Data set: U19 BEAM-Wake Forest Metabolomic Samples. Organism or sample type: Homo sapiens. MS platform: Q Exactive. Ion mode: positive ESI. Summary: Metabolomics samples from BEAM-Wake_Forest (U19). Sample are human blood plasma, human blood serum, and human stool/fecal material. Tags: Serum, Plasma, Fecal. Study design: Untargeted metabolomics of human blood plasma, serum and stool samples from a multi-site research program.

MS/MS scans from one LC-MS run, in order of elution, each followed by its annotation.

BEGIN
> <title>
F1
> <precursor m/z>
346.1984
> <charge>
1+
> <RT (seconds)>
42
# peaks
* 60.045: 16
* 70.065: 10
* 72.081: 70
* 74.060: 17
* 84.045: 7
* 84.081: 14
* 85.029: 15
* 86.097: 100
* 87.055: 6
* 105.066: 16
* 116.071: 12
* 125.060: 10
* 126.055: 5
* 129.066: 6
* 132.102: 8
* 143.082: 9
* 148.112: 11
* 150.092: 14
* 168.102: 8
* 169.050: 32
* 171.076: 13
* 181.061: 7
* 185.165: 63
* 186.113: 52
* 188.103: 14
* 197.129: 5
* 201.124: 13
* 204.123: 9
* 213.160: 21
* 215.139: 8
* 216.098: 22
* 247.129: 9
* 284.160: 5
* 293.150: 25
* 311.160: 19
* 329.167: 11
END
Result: Ion C15H28N3O6+, likely [M+H]+ of C15H27N3O6; structure open.
Assigned peaks: 60.045 C2H6NO+; 70.065 C4H8N+; 72.081 C4H10N+; 74.060 C3H8NO+; 84.045 C4H6NO+; 84.081 C5H10N+; 85.029 C4H5O2+; 86.097 C5H12N+; 87.055 C3H7N2O+; 105.066 C3H9N2O2+; 116.071 C5H10NO2+; 125.060 C7H9O2+; 126.055 C6H8NO2+; 129.066 C5H9N2O2+; 132.102 C6H14NO2+; 143.082 C6H11N2O2+; 148.112 C10H14N+; 150.092 C9H12NO+; 168.102 C9H14NO2+; 169.050 C8H9O4+; 171.076 C7H11N2O3+; 181.061 C8H9N2O3+; 185.165 C10H21N2O+; 186.113 C9H16NO3+; 188.103 C7H14N3O3+; 197.129 C10H17N2O2+; 201.124 C9H17N2O3+; 204.123 C9H18NO4+; 213.160 C11H21N2O2+; 215.139 C10H19N2O3+; 216.098 C8H14N3O4+; 247.129 C10H19N2O5+ (C5H9NO lost); 284.160 C13H22N3O4+ (C2H6O2 lost); 293.150 C15H21N2O4+ (2 H2O + NH3 lost); 311.160 C15H23N2O5+ (H2O + NH3 lost)
Candidates for C15H27N3O6 [M+H]+, with the chance of each: Val-Leu-Asp, CC(C)CC(NC(=O)C(N)C(C)C)C(=O)NC(CC(=O)O)C(=O)O (0.07); Val-Ile-Asp, CCC(C)C(NC(=O)C(N)C(C)C)C(=O)NC(CC(=O)O)C(=O)O (0.04); none of these (0.89)

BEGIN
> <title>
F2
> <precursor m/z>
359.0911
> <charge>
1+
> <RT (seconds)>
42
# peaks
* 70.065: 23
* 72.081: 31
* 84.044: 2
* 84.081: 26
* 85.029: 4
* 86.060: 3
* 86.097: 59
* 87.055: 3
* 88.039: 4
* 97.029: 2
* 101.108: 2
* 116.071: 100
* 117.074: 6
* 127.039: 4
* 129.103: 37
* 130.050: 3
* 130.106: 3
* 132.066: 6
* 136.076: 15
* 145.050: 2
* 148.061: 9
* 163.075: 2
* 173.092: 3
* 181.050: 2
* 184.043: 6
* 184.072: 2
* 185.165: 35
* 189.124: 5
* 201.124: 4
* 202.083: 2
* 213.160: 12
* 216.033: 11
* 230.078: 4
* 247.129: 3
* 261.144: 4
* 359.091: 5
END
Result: Ion C14H19N2O7S+, likely [M+H]+ of C14H18N2O7S; structure open.
Assigned peaks: 70.065 C4H8N+; 72.081 C4H10N+; 84.081 C5H10N+; 85.029 C4H5O2+; 86.097 C5H12N+; 88.039 C3H6NO2+; 116.071 C5H10NO2+; 129.103 C6H13N2O+; 132.066 C5H10NO3+; 136.076 C8H10NO+; 148.061 C5H10NO4+; 184.043 C8H10NO2S+; 216.033 C8H10NO4S+; 359.091 C14H19N2O7S+ (precursor)
Candidates for C14H18N2O7S [M+H]+, with the chance of each: NC(Cc1ccc(OS(=O)(=O)O)cc1)C(=O)N1CCCC1C(=O)O (in silico) (0.21); none of these (0.79)

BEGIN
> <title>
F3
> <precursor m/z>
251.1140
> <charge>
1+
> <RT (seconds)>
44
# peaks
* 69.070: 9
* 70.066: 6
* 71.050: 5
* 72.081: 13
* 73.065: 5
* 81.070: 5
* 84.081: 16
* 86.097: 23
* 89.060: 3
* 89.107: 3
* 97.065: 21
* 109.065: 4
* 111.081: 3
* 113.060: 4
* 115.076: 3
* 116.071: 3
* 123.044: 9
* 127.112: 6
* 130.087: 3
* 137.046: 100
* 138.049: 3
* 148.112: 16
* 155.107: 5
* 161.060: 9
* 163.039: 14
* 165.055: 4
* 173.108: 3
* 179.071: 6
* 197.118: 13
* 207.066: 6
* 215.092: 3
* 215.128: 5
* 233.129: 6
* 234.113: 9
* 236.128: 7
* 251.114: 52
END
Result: Best ion formula, uncertain: C11H15N4O3+.
Assigned peaks: 69.070 C5H9+; 70.066 C4H8N+; 71.050 C4H7O+; 72.081 C4H10N+; 73.065 C4H9O+; 81.070 C6H9+; 84.081 C5H10N+; 86.097 C5H12N+; 97.065 C6H9O+; 123.044 C7H7O2+; 127.112 C8H15O+; 137.046 C5H5N4O+; 148.112 C10H14N+; 155.107 C9H15O2+ (C2N4O lost); 163.039 C9H7O3+ (C2H8N4 lost); 165.055 C9H9O3+ (C2H6N4 lost); 251.114 C11H15N4O3+ (precursor)

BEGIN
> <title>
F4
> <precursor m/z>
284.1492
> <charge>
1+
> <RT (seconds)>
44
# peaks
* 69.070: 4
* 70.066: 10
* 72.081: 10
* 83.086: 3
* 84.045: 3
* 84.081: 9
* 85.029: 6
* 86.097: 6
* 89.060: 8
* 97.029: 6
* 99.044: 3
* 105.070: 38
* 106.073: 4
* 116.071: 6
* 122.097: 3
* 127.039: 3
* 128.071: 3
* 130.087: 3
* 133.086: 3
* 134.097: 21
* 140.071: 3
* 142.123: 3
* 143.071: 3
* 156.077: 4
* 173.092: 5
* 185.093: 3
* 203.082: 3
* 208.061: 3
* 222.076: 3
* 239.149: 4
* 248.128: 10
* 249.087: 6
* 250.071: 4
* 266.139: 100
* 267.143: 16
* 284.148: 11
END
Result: Ion C14H22NO5+, likely [M+H]+ of C14H21NO5; structure open.
Assigned peaks: 69.070 C5H9+; 70.066 C4H8N+; 72.081 C4H10N+; 84.081 C5H10N+; 85.029 C4H5O2+; 86.097 C5H12N+; 89.060 C4H9O2+; 97.029 C5H5O2+; 105.070 C8H9+; 116.071 C5H10NO2+; 134.097 C9H12N+; 248.128 C14H18NO3+ (2 H2O lost); 266.139 C14H20NO4+ (H2O lost); 284.148 C14H22NO5+ (precursor)

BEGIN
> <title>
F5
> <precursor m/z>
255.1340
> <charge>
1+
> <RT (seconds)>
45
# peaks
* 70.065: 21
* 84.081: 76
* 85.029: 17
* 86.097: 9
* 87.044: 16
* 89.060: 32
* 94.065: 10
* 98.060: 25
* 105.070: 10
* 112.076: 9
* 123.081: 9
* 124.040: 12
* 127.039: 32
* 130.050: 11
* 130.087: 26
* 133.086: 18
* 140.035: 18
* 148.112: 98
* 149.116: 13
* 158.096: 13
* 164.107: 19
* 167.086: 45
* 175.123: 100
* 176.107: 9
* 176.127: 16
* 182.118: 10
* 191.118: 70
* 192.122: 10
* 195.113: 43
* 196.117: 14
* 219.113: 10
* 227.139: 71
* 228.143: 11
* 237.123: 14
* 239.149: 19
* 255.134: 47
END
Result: Ion C12H19N2O4+, likely [M+H]+ of C12H18N2O4; structure open. Class: Carboxylic acids and derivatives.
Assigned peaks: 70.065 C4H8N+; 84.081 C5H10N+; 85.029 C4H5O2+; 86.097 C5H12N+; 87.044 C4H7O2+; 89.060 C4H9O2+; 94.065 C6H8N+; 98.060 C5H8NO+; 105.070 C8H9+; 112.076 C6H10NO+; 123.081 C8H11O+; 124.040 C6H6NO2+; 127.039 C6H7O3+; 130.050 C5H8NO3+; 130.087 C6H12NO2+; 133.086 C6H13O3+; 140.035 C6H6NO3+; 148.112 C10H14N+; 158.096 C11H12N+ (CH7NO4 lost); 164.107 C10H14NO+ (C2H5NO3 lost); 175.123 C11H15N2+ (CH4O4 lost); 176.107 C11H14NO+ (CH5NO3 lost); 182.118 C10H16NO2+ (C2H3NO2 lost); 191.118 C11H15N2O+ (CH2O2 + H2O lost); 195.113 C10H15N2O2+ (C2H4O2 lost); 219.113 C12H15N2O2+ (2 H2O lost); 227.139 C11H19N2O3+ (CO lost); 237.123 C12H17N2O3+ (H2O lost); 255.134 C12H19N2O4+ (precursor)

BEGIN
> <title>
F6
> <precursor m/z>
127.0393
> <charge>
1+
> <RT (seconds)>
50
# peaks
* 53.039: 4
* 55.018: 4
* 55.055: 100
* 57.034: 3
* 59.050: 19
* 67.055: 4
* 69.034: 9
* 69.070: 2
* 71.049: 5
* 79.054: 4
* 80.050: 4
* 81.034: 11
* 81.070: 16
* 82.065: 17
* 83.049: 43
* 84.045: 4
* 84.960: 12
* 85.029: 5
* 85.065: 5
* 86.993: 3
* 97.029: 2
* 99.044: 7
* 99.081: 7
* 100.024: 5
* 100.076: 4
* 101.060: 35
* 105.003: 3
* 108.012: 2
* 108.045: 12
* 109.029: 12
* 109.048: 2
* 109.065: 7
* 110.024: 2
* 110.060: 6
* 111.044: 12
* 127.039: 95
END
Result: Composition C6H7O3+; not identified further.
Assigned peaks: 55.055 C4H7+ (C2O3 lost); 69.034 C4H5O+ (C2H2O2 lost); 71.049 C4H7O+ (C2O2 lost); 81.034 C5H5O+ (CH2O2 lost); 83.049 C5H7O+ (CO2 lost); 85.029 C4H5O2+ (C2H2O lost); 99.044 C5H7O2+ (CO lost); 109.029 C6H5O2+ (H2O lost); 127.039 C6H7O3+ (precursor)

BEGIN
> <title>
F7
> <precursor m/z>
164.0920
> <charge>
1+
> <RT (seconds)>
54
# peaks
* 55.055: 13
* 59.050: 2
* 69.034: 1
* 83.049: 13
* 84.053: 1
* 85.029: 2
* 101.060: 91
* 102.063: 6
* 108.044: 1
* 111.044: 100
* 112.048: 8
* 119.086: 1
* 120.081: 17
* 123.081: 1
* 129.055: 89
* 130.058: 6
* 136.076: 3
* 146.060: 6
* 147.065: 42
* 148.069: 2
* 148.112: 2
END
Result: Composition C6H14NO4+; not identified further.
Assigned peaks: 55.055 C4H7+; 83.049 C5H7O+ (CH7NO3 lost); 101.060 C5H9O2+ (CH5NO2 lost); 111.044 C6H7O2+ (2 H2O + NH3 lost); 129.055 C6H9O3+ (H2O + NH3 lost); 147.065 C6H11O4+ (NH3 lost)

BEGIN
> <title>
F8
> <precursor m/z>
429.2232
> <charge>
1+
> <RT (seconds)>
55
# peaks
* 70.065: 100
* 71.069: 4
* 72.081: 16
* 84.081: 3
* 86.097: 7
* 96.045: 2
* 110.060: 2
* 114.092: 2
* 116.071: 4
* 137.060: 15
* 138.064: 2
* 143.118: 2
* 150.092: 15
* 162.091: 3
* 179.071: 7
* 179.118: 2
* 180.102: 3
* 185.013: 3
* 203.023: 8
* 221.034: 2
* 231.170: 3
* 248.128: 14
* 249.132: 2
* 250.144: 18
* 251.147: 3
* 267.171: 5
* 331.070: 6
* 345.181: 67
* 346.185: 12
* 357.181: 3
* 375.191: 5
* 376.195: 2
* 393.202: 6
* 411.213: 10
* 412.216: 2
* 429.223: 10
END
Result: Ion C20H33N2O8+, likely [M+H]+ of C20H32N2O8; structure open.
Assigned peaks: 70.065 C4H8N+; 72.081 C4H10N+; 86.097 C5H12N+; 137.060 C8H9O2+; 150.092 C9H12NO+; 179.071 C10H11O3+; 248.128 C14H18NO3+; 250.144 C14H20NO3+; 267.171 C14H23N2O3+; 345.181 C19H25N2O4+ (CH8O4 lost); 375.191 C20H27N2O5+ (3 H2O lost); 393.202 C20H29N2O6+ (2 H2O lost); 411.213 C20H31N2O7+ (H2O lost); 429.223 C20H33N2O8+ (precursor)
Candidates for C20H32N2O8 [M+H]+, with the chance of each: COc1cc(CCC(=O)NCCCCNCC(=O)C(O)C(O)C(O)CO)ccc1O (in silico) (0.22); none of these (0.78)

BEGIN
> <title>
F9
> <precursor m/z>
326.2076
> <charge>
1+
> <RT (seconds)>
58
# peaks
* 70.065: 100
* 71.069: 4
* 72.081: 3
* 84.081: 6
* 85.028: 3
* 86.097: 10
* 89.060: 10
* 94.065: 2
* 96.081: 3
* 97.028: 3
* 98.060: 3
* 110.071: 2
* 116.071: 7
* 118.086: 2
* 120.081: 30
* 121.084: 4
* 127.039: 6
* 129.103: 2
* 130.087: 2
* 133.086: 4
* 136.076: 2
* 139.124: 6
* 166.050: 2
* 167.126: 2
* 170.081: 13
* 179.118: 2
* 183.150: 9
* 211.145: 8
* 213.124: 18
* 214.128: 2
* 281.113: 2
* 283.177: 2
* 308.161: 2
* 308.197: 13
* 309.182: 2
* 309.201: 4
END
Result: Ion C16H28N3O4+, likely [M+H]+ of C16H27N3O4; structure open.
Assigned peaks: 70.065 C4H8N+; 84.081 C5H10N+; 86.097 C5H12N+; 116.071 C5H10NO2+; 120.081 C8H10N+; 127.039 C6H7O3+; 139.124 C8H15N2+; 170.081 C8H12NO3+; 183.150 C10H19N2O+; 211.145 C11H19N2O2+; 213.124 C10H17N2O3+; 308.197 C16H26N3O3+ (H2O lost)
Candidates for C16H27N3O4 [M+H]+, with the chance of each: Ile-Pro-Pro, CCC(C)C(N)C(=O)N1CCCC1C(=O)N1CCCC1C(=O)O (0.18); Leu-Pro-Pro, CC(C)CC(N)C(=O)N1CCCC1C(=O)N1CCCC1C(=O)O (0.11); Pro-Ile-Pro, CCC(C)C(NC(=O)C1CCCN1)C(=O)N1CCCC1C(=O)O (0.03); none of these (0.68)

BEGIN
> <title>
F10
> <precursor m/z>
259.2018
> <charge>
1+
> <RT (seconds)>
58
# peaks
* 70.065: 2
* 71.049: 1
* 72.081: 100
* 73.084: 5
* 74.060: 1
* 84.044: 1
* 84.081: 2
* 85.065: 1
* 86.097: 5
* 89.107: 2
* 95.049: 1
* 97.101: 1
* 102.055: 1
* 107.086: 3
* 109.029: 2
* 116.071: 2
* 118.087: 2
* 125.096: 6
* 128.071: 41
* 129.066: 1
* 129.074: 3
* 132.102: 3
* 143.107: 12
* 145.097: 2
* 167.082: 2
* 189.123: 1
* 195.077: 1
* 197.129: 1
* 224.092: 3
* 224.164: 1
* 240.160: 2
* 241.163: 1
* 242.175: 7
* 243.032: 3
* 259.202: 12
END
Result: Ion C13H27N2O3+, likely [M+H]+ of C13H26N2O3; structure open.
Assigned peaks: 72.081 C4H10N+; 86.097 C5H12N+; 125.096 C8H13O+; 128.071 C6H10NO2+; 143.107 C8H15O2+; 242.175 C13H24NO3+ (NH3 lost); 259.202 C13H27N2O3+ (precursor)
Candidates for C13H26N2O3 [M+H]+, with the chance of each: NCCCCNC(=O)CCCCCCCC(=O)O (in silico) (0.15); none of these (0.85)

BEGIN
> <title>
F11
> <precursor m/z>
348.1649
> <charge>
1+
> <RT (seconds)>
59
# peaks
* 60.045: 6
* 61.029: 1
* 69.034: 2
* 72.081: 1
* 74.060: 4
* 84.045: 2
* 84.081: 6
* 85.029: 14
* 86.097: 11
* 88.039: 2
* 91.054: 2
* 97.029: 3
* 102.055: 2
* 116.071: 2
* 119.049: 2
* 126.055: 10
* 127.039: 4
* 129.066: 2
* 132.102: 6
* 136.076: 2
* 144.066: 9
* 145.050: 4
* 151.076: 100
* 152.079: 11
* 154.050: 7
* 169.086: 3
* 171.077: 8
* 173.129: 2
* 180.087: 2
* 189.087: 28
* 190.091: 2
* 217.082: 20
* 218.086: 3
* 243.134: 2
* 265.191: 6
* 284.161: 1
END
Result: Ion C15H26NO8+, likely [M+NH4]+ of C15H22O8; structure open.
Assigned peaks: 85.029 C4H5O2+; 151.076 C9H11O2+; 154.050 C7H8NO3+

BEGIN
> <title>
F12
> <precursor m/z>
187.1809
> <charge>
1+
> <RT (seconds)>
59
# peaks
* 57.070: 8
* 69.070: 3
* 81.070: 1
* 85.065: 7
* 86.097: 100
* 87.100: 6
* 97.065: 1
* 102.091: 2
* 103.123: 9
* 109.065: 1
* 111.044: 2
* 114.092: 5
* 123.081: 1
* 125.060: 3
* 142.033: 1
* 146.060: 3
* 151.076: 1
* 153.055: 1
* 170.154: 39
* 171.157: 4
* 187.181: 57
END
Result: Ion C10H23N2O+, likely [M+H]+ of C10H22N2O; structure open.
Assigned peaks: 57.070 C4H9+; 85.065 C5H9O+; 86.097 C5H12N+; 103.123 C5H15N2+ (C5H8O lost); 114.092 C6H12NO+ (C4H11N lost); 170.154 C10H20NO+ (NH3 lost); 187.181 C10H23N2O+ (precursor)
Candidates for C10H22N2O [M+H]+, with the chance of each: C5:0 Cadaverine, CCCCC(=O)NCCCCCN (in silico) (0.06); N-(5-aminopentyl)-3-methylbutanamide, CC(C)CC(=O)NCCCCCN (in silico) (0.05); none of these (0.89)

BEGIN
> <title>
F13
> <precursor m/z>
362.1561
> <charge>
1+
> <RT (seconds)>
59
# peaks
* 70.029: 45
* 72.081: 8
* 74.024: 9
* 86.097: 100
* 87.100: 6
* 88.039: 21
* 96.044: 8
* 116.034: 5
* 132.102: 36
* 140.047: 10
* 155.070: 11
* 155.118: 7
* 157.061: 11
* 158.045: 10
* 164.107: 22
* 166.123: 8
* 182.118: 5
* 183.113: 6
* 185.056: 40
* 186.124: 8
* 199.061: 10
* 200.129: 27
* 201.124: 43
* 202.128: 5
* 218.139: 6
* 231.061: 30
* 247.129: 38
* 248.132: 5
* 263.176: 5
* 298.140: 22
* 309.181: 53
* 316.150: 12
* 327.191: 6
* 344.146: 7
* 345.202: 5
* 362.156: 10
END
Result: Ion C14H24N3O8+, likely [M+H]+ of C14H23N3O8; structure open.
Assigned peaks: 70.029 C3H4NO+; 72.081 C4H10N+; 74.024 C2H4NO2+; 86.097 C5H12N+; 88.039 C3H6NO2+; 96.044 C5H6NO+; 116.034 C4H6NO3+; 132.102 C6H14NO2+; 140.047 C7H8O3+•; 155.070 C8H11O3+; 155.118 C8H15N2O+; 157.061 C6H9N2O3+; 158.045 C6H8NO4+; 164.107 C10H14NO+; 166.123 C10H16NO+; 182.118 C10H16NO2+; 183.113 C9H15N2O2+; 185.056 C7H9N2O4+; 186.124 C8H16N3O2+; 199.061 C9H11O5+; 200.129 C10H18NO3+; 201.124 C9H17N2O3+; 218.139 C10H20NO4+; 231.061 C8H11N2O6+; 247.129 C10H19N2O5+; 298.140 C13H20N3O5+ (CH2O2 + H2O lost); 316.150 C13H22N3O6+ (CH2O2 lost); 344.146 C14H22N3O7+ (H2O lost); 362.156 C14H24N3O8+ (precursor)
Candidates for C14H23N3O8 [M+H]+, with the chance of each: Asp-Asp-Ile, CCC(C)C(NC(=O)C(CC(=O)O)NC(=O)C(N)CC(=O)O)C(=O)O (0.12); Asp-Asp-Leu, CC(C)CC(NC(=O)C(CC(=O)O)NC(=O)C(N)CC(=O)O)C(=O)O (0.11); none of these (0.77)

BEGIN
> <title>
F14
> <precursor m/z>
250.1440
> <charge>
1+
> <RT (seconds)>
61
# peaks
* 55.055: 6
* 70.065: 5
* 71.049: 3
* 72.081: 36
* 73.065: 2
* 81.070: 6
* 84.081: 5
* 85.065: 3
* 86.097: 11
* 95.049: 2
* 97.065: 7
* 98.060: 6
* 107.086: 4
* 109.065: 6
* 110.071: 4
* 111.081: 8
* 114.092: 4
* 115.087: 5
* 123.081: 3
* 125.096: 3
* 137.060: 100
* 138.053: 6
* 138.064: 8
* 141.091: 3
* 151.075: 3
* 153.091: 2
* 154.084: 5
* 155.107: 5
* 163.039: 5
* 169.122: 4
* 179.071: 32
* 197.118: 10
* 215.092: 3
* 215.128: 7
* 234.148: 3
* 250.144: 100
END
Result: Composition C14H20NO3+; not identified further.
Assigned peaks: 55.055 C4H7+; 70.065 C4H8N+; 72.081 C4H10N+; 81.070 C6H9+; 84.081 C5H10N+; 86.097 C5H12N+; 97.065 C6H9O+; 98.060 C5H8NO+; 107.086 C8H11+; 109.065 C7H9O+; 111.081 C7H11O+; 137.060 C8H9O2+; 155.107 C9H15O2+ (C5H5NO lost); 163.039 C9H7O3+ (C5H13N lost); 179.071 C10H11O3+ (C4H9N lost); 197.118 C11H17O3+ (C3H3N lost); 250.144 C14H20NO3+ (precursor)

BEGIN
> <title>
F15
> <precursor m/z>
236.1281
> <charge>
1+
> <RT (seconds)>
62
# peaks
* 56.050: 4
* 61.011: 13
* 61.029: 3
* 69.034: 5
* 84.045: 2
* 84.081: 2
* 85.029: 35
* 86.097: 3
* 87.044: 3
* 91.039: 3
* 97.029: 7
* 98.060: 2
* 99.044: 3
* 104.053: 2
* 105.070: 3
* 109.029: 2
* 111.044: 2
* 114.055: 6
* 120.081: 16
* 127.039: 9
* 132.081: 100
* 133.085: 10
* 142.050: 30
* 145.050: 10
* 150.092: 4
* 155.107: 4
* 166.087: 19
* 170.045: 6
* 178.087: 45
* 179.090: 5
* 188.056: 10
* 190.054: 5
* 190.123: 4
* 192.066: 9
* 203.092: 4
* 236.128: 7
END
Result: Composition C13H18NO3+; not identified further.
Assigned peaks: 69.034 C4H5O+; 85.029 C4H5O2+; 97.029 C5H5O2+; 114.055 C5H8NO2+; 120.081 C8H10N+; 127.039 C6H7O3+; 132.081 C9H10N+; 142.050 C6H8NO3+ (C7H10 lost); 150.092 C9H12NO+ (C4H6O2 lost); 155.107 C9H15O2+ (C4H3NO lost); 166.087 C9H12NO2+ (C4H6O lost); 178.087 C10H12NO2+ (C3H6O lost); 190.123 C12H16NO+ (CH2O2 lost); 192.066 C10H10NO3+ (C3H8 lost); 236.128 C13H18NO3+ (precursor)

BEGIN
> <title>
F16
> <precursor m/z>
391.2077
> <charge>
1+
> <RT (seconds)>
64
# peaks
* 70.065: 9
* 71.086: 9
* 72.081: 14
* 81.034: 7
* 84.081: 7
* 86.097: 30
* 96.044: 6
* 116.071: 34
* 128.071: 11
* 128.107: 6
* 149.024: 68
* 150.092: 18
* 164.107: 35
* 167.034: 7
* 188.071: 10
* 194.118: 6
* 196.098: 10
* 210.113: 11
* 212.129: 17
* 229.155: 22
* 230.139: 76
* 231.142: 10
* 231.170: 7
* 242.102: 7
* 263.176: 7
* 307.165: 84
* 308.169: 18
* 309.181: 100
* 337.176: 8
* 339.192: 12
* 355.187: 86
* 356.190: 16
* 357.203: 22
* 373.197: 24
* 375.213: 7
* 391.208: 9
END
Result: Ion C17H31N2O8+, likely [M+H]+ of C17H30N2O8; structure open.
Assigned peaks: 70.065 C4H8N+; 71.086 C5H11+; 72.081 C4H10N+; 81.034 C5H5O+; 84.081 C5H10N+; 86.097 C5H12N+; 96.044 C5H6NO+; 116.071 C5H10NO2+; 128.071 C6H10NO2+; 128.107 C7H14NO+; 149.024 C8H5O3+; 150.092 C9H12NO+; 164.107 C10H14NO+; 167.034 C8H7O4+; 188.071 C11H10NO2+; 194.118 C11H16NO2+; 196.098 C10H14NO3+; 210.113 C11H16NO3+; 212.129 C11H18NO3+; 229.155 C11H21N2O3+; 230.139 C11H20NO4+; 231.170 C11H23N2O3+; 242.102 C11H16NO5+; 263.176 C15H23N2O2+; 307.165 C16H23N2O4+ (CH8O4 lost); 309.181 C16H25N2O4+ (CH6O4 lost); 337.176 C17H25N2O5+ (3 H2O lost); 355.187 C17H27N2O6+ (2 H2O lost); 373.197 C17H29N2O7+ (H2O lost); 391.208 C17H31N2O8+ (precursor)

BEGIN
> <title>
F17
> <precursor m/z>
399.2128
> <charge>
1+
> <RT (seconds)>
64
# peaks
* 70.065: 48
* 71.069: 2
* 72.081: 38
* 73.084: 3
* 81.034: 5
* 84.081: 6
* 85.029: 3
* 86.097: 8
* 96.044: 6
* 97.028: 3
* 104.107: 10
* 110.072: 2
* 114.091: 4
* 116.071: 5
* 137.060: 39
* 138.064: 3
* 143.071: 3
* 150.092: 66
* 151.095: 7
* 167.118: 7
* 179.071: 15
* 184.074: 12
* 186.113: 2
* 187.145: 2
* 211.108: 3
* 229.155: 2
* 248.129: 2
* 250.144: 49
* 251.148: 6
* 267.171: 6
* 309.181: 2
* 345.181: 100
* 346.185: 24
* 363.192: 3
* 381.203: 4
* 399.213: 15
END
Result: Best formula C19H30N2O7 as [M+H]+; not identified further.
Assigned peaks: 70.065 C4H8N+; 72.081 C4H10N+; 81.034 C5H5O+; 84.081 C5H10N+; 86.097 C5H12N+; 96.044 C5H6NO+; 104.107 C5H14NO+; 114.091 C6H12NO+; 116.071 C5H10NO2+; 137.060 C8H9O2+; 150.092 C9H12NO+; 167.118 C9H15N2O+; 179.071 C10H11O3+; 184.074 C9H12O4+•; 250.144 C14H20NO3+; 267.171 C14H23N2O3+; 345.181 C19H25N2O4+ (3 H2O lost); 399.213 C19H31N2O7+ (precursor)

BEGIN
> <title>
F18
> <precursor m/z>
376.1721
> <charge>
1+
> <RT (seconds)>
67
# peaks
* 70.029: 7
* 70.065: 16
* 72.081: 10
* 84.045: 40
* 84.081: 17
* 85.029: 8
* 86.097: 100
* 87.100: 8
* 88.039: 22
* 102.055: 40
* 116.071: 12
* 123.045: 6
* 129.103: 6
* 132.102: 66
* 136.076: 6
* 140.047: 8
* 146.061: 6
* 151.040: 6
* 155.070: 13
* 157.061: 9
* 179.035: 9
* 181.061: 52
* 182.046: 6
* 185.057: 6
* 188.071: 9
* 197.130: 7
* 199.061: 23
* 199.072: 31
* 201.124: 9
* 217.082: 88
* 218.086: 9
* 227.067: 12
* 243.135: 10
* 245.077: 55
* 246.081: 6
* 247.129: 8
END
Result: Ion C15H26N3O8+, likely [M+H]+ of C15H25N3O8; structure open. Class: Polypeptides.
Assigned peaks: 70.029 C3H4NO+; 70.065 C4H8N+; 72.081 C4H10N+; 84.045 C4H6NO+; 84.081 C5H10N+; 85.029 C4H5O2+; 86.097 C5H12N+; 88.039 C3H6NO2+; 102.055 C4H8NO2+; 116.071 C5H10NO2+; 123.045 C7H7O2+; 129.103 C6H13N2O+; 132.102 C6H14NO2+; 136.076 C8H10NO+; 146.061 C9H8NO+; 151.040 C8H7O3+; 155.070 C8H11O3+; 157.061 C6H9N2O3+; 179.035 C9H7O4+; 181.061 C8H9N2O3+; 182.046 C8H8NO4+; 185.057 C7H9N2O4+; 188.071 C11H10NO2+; 197.130 C10H17N2O2+; 199.061 C9H11O5+; 199.072 C8H11N2O4+; 201.124 C9H17N2O3+; 217.082 C8H13N2O5+; 227.067 C9H11N2O5+; 243.135 C11H19N2O4+; 245.077 C9H13N2O6+; 247.129 C10H19N2O5+
Candidates for C15H25N3O8 [M+H]+, with the chance of each: Asp-Glu-Leu, CC(C)CC(NC(=O)C(CCC(=O)O)NC(=O)C(N)CC(=O)O)C(=O)O (0.10); Asp-Glu-Ile, CCC(C)C(NC(=O)C(CCC(=O)O)NC(=O)C(N)CC(=O)O)C(=O)O (0.07); Glu-Asp-Ile, CCC(C)C(NC(=O)C(CC(=O)O)NC(=O)C(N)CCC(=O)O)C(=O)O (0.04); none of these (0.79)
